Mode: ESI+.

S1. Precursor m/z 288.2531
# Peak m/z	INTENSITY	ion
81.068	0.013
85.098	0.032
88.074	0.371
89.070	0.012
95.085	0.022
106.085	1.000	C4H12NO2+
107.089	0.040
139.058	0.011
201.074	0.013
226.217	0.011
227.198	0.306	C14H27O2+
228.205	0.036
270.243	0.110	C16H32NO2+
271.257	0.010
288.253	0.700	precursor
-> [M+H]+ of C16H33NO3: Lauryl diethanolamide, CCCCCCCCCCCC(=O)N(CCO)CCO, or an isomer much like it. Class: Fatty Acyls. RT = 6.1 min.
Structure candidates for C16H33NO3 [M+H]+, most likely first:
Lauryl diethanolamide, CCCCCCCCCCCC(=O)N(CCO)CCO, p=0.16
none of these, p=0.84

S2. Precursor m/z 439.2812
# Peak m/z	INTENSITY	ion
98.983	0.211	H4O4P+
127.018	0.125
155.004	0.104
183.041	0.720	C5H12O5P+
201.057	0.190
260.954	0.122
269.166	0.043
278.866	0.104
285.150	0.079
301.290	0.068
313.275	1.000	C19H37O3+
314.286	0.165
396.244	0.065
415.109	0.065
421.268	0.269	C21H42O6P+
422.277	0.057
-> Likely formula C21H43O7P ([M+H]+, ion C21H44O7P+). Class: Glycerophospholipids. RT = 8.5 min.
Structure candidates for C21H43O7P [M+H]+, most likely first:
CCCCCCCCCCCCCCCC(=O)OCC(O)COP(=O)(OC)OC, p=0.43
CCCCCCCCCCCCCCCC(=O)OCC(O)COP(=O)(O)OCC, p=0.22
none of these, p=0.35

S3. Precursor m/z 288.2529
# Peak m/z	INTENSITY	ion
88.075	0.390	C4H10NO+
89.079	0.013
95.083	0.015
106.085	1.000	C4H12NO2+
107.089	0.047
110.975	0.010
119.084	0.043	C9H11+
122.105	0.010
135.076	0.010
178.053	0.011
180.085	0.011
184.178	0.013
202.122	0.010
210.028	0.011
227.151	0.011
227.199	0.268	C14H27O2+
228.204	0.028
246.143	0.010
269.144	0.013
270.242	0.057	C16H32NO2+
288.253	0.785	precursor
-> [M+H]+ of C16H33NO3: Lauryl diethanolamide, CCCCCCCCCCCC(=O)N(CCO)CCO, or an isomer much like it. Class: Fatty Acyls. RT = 6.2 min.
Structure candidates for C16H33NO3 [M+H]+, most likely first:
Lauryl diethanolamide, CCCCCCCCCCCC(=O)N(CCO)CCO, p=0.16
none of these, p=0.84

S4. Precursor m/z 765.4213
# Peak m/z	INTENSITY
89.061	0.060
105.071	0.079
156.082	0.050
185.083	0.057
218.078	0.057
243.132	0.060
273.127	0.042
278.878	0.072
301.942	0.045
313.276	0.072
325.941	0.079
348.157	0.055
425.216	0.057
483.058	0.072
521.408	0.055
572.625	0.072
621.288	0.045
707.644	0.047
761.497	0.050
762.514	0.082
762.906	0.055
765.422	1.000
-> Not annotated. RT = 7.9 min

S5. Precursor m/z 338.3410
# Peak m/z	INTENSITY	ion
83.083	0.081
85.100	0.031	C6H13+
97.101	0.064	C7H13+
100.071	0.021
109.104	0.019
111.116	0.031	C8H15+
114.090	0.021
121.100	0.033	C9H13+
123.114	0.027
125.092	0.024
128.107	0.037	C7H14NO+
149.130	0.046
163.146	0.040
167.145	0.020
205.193	0.026
212.201	0.018	C13H26NO+
237.222	0.020	C16H29O+
282.281	0.017
303.302	0.103	C22H39+
321.313	0.201	C22H41O+
322.319	0.036
338.340	1.000	precursor
-> Likely formula C22H43NO ([M+H]+, ion C22H44NO+). Class: Fatty Acyls. RT = 11.4 min

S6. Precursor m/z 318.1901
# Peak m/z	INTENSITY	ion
95.085	0.082	C7H11+
107.084	0.171	C8H11+
134.128	0.066
135.079	0.487	C9H11O+
135.116	0.063	C10H15+
145.063	0.061
149.052	0.074
163.074	0.508	C10H11O2+
164.075	0.082
174.057	0.071
181.120	0.395	C11H17O2+
191.105	0.076	C12H15O2+
209.117	0.226	C12H17O3+
227.127	0.058	C12H19O4+
233.111	0.061
241.141	0.705
242.124	0.061
242.159	0.095
269.138	1.000	C14H21O5+
270.145	0.247
271.019	0.058
277.137	0.079
-> Likely formula C15H24O6 ([M+NH4]+, ion C15H28NO6+). RT = 5.8 min

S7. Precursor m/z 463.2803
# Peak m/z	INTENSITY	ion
81.069	0.053	C6H9+
98.982	0.030
99.074	0.030
120.090	0.027
123.076	0.030
127.017	0.029
135.116	0.024
144.990	0.027
155.070	0.024
183.041	0.123	C5H12O5P+
201.051	0.101	C5H14O6P+
207.168	0.024
248.207	0.022
296.101	0.023
336.865	0.027
337.273	1.000	C21H37O3+
338.270	0.126
339.281	0.037
351.074	0.032
409.088	0.029
438.205	0.025
454.195	0.027
-> Likely formula C23H43O7P ([M+H]+, ion C23H44O7P+). Class: Glycerophospholipids. RT = 7.9 min.
Structure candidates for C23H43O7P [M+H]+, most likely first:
CCCCCC=CCC=CCCCCCCCC(=O)OCC(O)COP(=O)(O)OCC, p=0.50
CCCCCC=CCC=CCCCCCCCC(=O)OCC(O)COP(=O)(OC)OC (in silico), p=0.04
CCCCCC=CCC=CCCCCCCCC(=O)OC(CO)COP(=O)(O)OCC (in silico), p=0.03
none of these, p=0.43

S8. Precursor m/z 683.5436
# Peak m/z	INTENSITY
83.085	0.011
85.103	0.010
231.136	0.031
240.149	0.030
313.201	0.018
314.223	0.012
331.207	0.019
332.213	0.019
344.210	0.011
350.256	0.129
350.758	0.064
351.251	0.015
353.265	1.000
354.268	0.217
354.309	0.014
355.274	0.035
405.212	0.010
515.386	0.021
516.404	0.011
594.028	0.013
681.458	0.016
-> The ion is C38H76NaO8+. RT = 9.4 min

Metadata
Organism or sample type: Citrus sinensis
Instrument: maXis 4G
Extract: ethanol
Strain: Valencia orange
Material: leaf
Data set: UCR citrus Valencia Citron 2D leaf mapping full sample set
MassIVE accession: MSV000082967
